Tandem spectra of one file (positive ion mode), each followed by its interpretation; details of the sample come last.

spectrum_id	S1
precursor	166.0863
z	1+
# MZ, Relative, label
108.0448, 4.2, C6H6NO+ loss of C3H6O
110.0603, 15.6, C6H8NO+ loss of C3H4O
120.0808, 25.7, C8H10N+ loss of CH2O2
123.0680, 11.1, C7H9NO+•
124.0388, 3.7, C6H6NO2+ loss of C3H6
133.0522, 7.4, C8H7NO+•
138.0555, 3.4, C7H8NO2+ loss of C2H4
148.0755, 20.7, C9H10NO+ loss of H2O
151.0629, 13.5, C8H9NO2+•
166.0862, 100.0, C9H12NO2+ (precursor)
Result: Likely formula C9H11NO2 ([M+H]+, ion C9H12NO2+). Confidence 0.84. Eluted at 192 s.

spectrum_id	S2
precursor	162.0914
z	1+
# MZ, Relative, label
65.0390, 12.3, C5H5+ loss of C5H7NO
69.0342, 33.0, C4H5O+ loss of C6H7N
79.9492, 16.1, 
106.0653, 14.4, C7H8N+ loss of C3H4O
116.9663, 18.4, 
134.0966, 79.5, C9H12N+ loss of CO
138.9865, 29.7, 
139.9823, 35.7, 
144.0808, 16.7, C10H10N+ loss of H2O
162.0910, 100.0, C10H12NO+ (precursor)
Result: Composition C10H12NO+; not identified further. Confidence 0.97. Eluted at 193 s.
Ranked candidates for C10H11NO [M+H]+: 2-methyl-N-phenylprop-2-enamide, C=C(C)C(=O)Nc1ccccc1 0.10; none of these 0.90

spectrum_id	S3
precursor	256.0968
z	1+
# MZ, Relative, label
117.0701, 3.8, 
165.0698, 15.3, C13H9+ loss of C2H5NO3
167.0728, 5.0, 
180.0804, 4.8, C13H10N+ loss of C2H4O3
182.0964, 100.0, C13H12N+ loss of C2H2O3
210.0915, 47.5, C14H12NO+ loss of CH2O2
215.1405, 3.7, 
228.0629, 4.0, 
228.1021, 97.3, C14H14NO2+ loss of CO
256.0961, 10.0, C15H14NO3+ (precursor)
Result: Likely formula C15H13NO3 ([M+H]+, ion C15H14NO3+). Confidence 0.80. Eluted at 193 s.
Ranked candidates for C15H13NO3 [M+H]+: O=Cc1ccc2n1C(Cc1ccccc1)C(=O)OC2 0.31; none of these 0.69

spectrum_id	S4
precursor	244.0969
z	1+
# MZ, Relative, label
80.0499, 5.7, C5H6N+
105.0702, 3.3, 
107.0493, 13.2, C7H7O+
131.0499, 3.0, 
138.0553, 10.4, C7H8NO2+
181.0652, 15.8, C13H9O+ loss of CH5NO2
184.0756, 3.8, 
196.0755, 4.8, C13H10NO+ loss of CH4O2
198.0913, 100.0, C13H12NO+ loss of CH2O2
244.0969, 80.3, C14H14NO3+ (precursor)
Result: Composition C14H14NO3+; not identified further. Confidence 1.00. Eluted at 193 s.

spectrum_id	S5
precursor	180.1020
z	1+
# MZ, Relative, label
80.0500, 3.3, 
107.0862, 3.9, 
108.0448, 7.9, C6H6NO+ loss of C4H8O
117.0700, 5.8, C9H9+ loss of CH5NO2
119.0733, 3.5, 
132.0806, 5.2, C9H10N+ loss of CH4O2
134.0965, 100.0, C9H12N+ loss of CH2O2
144.0805, 8.3, C10H10N+ loss of 2 H2O
162.0913, 62.8, C10H12NO+ loss of H2O
180.1016, 30.4, C10H14NO2+ (precursor)
Result: Composition C10H14NO2+; not identified further. Confidence 1.00. Eluted at 194 s.

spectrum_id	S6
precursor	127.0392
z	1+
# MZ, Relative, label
53.0393, 10.8, C4H5+ loss of C2H2O3
71.0499, 2.0, 
81.0340, 51.5, C5H5O+ loss of CH2O2
99.0443, 2.0, 
109.0287, 100.0, C6H5O2+ loss of H2O
127.0391, 20.2, C6H7O3+ (precursor)
Result: Composition C6H7O3+; not identified further. Confidence 1.00. Eluted at 194 s.

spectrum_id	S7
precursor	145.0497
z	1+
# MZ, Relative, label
53.0392, 6.8, C4H5+ loss of C2H4O4
57.0341, 4.8, C3H5O+ loss of C3H4O3
71.0498, 38.4, C4H7O+ loss of C2H2O3
81.0341, 11.3, C5H5O+ loss of CH2O2 + H2O
99.0445, 100.0, C5H7O2+ loss of CH2O2
100.1124, 8.1, 
121.9659, 10.4, 
122.0193, 5.6, 
127.0391, 19.8, C6H7O3+ loss of H2O
145.0496, 11.2, C6H9O4+ (precursor)
Result: Composition C6H9O4+; not identified further. Possibly formed in the source. Confidence 1.00. Eluted at 195 s.

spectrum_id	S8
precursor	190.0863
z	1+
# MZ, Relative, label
69.0342, 17.6, C4H5O+
106.0655, 7.1, C7H8N+ loss of C4H4O2
117.0704, 9.8, C9H9+ loss of C2H3NO2
134.0965, 92.8, C9H12N+ loss of C2O2
144.0806, 12.5, C10H10N+ loss of CH2O2
145.0649, 12.6, C10H9O+ loss of CH3NO
162.0914, 100.0, C10H12NO+ loss of CO
169.0527, 8.6, 
172.0759, 22.7, C11H10NO+ loss of H2O
190.0859, 21.1, C11H12NO2+ (precursor)
Result: Composition C11H12NO2+; not identified further. Confidence 1.00. Eluted at 195 s.
Ranked candidates for C11H11NO2 [M+H]+: N-(4-formylphenyl)-2-methylprop-2-enamide, C=C(C)C(=O)Nc1ccc(C=O)cc1 0.18; none of these 0.82

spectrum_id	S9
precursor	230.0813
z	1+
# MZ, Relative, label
129.0701, 10.8, C10H9+
146.0595, 2.8, 
156.0808, 100.0, C11H10N+ loss of C2H2O3
164.0703, 5.5, C9H10NO2+ loss of C4H2O
184.0757, 53.1, C12H10NO+ loss of CH2O2
192.0646, 2.3, 
202.0858, 3.7, 
212.0708, 29.5, C13H10NO2+ loss of H2O
220.8064, 6.2, 
230.0813, 7.9, C13H12NO3+ (precursor)
Result: Formula C13H11NO3 ([M+H]+), rings plus double bonds: 9. No structure assigned. Eluted at 195 s.

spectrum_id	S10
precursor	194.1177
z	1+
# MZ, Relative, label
82.0656, 19.3, C5H8N+
94.0654, 10.6, C6H8N+
110.0601, 5.8, C6H8NO+ loss of C5H8O
113.0595, 6.4, C6H9O2+ loss of C5H7N
135.0442, 4.6, C8H7O2+ loss of C3H9N
138.0549, 65.7, C7H8NO2+ loss of C4H8
148.1121, 19.1, C10H14N+ loss of CH2O2
149.0598, 5.7, C9H9O2+ loss of C2H7N
166.1220, 3.5, C10H16NO+ loss of CO
194.1175, 100.0, C11H16NO2+ (precursor)
Result: Composition C11H16NO2+; not identified further. Possibly formed in the source. Confidence 1.00. Eluted at 196 s.

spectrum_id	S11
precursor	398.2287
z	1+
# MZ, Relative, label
55.0549, 5.0, C4H7+
70.0658, 29.3, C4H8N+
72.0814, 100.0, C4H10N+
86.0969, 5.0, C5H12N+
116.0709, 90.2, C5H10NO2+
140.0706, 3.2, 
156.1021, 8.0, C8H14NO2+
Result: Likely formula C19H31N3O6 ([M+H]+, ion C19H32N3O6+). Class: Carboxylic acids and derivatives. Confidence 0.99. Eluted at 196 s.

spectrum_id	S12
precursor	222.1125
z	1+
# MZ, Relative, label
82.0657, 52.9, C5H8N+
91.0577, 19.0, 
110.0603, 43.9, C6H8NO+
113.0601, 17.4, C6H9O2+
138.0551, 100.0, C7H8NO2+ loss of C5H8O
148.1119, 49.0, C10H14N+ loss of C2H2O3
176.1071, 18.6, C11H14NO+ loss of CH2O2
194.1176, 78.3, C11H16NO2+ loss of CO
204.1020, 22.4, C12H14NO2+ loss of H2O
222.1126, 17.4, C12H16NO3+ (precursor)
Result: Likely formula C12H15NO3 ([M+H]+, ion C12H16NO3+). Confidence 0.80. Eluted at 198 s.
Ranked candidates for C12H15NO3 [M+H]+: CCC(C)C1C(=O)OCc2ccc(C=O)n21 0.30; Cc1ccc(C=O)n1C1C(=O)OC(C)C1C (in silico) 0.03; none of these 0.67

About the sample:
The study covers: Botrytis cinerea, Bacillus subtilis
Instrument: Q Exactive HF
Method: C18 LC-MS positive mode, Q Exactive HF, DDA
Data set: Botrytis-Bacillus - Interaction
Keywords: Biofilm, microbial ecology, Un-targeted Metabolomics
